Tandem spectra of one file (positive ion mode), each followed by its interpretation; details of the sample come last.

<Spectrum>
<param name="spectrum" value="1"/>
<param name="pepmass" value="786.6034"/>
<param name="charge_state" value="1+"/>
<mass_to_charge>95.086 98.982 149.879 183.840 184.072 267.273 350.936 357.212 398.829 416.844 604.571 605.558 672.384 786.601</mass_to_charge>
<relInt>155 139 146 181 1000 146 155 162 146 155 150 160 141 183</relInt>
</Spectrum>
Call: [M+H]+ of PC 36:2, C44H84NO8P (rule-based lipid annotation). Retention 358 s.

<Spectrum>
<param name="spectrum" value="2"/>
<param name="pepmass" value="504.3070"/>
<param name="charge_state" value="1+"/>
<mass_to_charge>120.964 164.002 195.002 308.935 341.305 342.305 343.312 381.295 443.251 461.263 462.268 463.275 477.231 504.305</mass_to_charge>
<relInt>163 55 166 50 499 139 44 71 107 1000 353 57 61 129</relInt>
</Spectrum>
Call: Main product ions: 461.263 C21H43NaO7P+, 443.251 C21H41NaO6P+, 341.305 C21H41O3+, 195.002 C3H9NaO6P+. C23H48NO7P, [M+Na]+: LPE 18:0 or an isomer (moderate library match). The spectrum gives chain length, not branching or attachment site. Retention 441 s.

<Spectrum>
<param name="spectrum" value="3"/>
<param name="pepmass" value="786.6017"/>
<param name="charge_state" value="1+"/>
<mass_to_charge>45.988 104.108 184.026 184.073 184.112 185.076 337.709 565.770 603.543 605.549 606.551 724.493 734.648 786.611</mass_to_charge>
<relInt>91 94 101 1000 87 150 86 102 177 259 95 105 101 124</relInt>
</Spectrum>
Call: Fragment formulas: 605.549 C39H73O4+, 184.112 C13H14N+, 104.108 C5H14NO+. Lipid: PC 36:2 (C44H84NO8P, [M+H]+). Retention 391 s.

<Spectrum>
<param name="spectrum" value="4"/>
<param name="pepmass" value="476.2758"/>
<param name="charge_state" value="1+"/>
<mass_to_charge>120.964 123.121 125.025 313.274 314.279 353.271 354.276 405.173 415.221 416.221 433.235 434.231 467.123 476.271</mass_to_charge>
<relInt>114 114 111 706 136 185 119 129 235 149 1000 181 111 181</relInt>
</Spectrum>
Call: Assigned ions: 433.235 C19H39NaO7P+, 415.221 C19H37NaO6P+, 354.276 C17H41NO4P+, 313.274 C19H37O3+. The ion is C21H44NNaO7P+. Class: Glycerophospholipids. Confidence 0.98. Retention 403 s.

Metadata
Study organism: Homo sapiens
Instrument: maXis
Preparation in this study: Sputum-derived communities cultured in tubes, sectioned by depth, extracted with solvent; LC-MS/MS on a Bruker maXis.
Material: sputum culture section
Treatment: tobramycin
Data set: 3D WinCF Tubes
Tags: cystic fibrosis
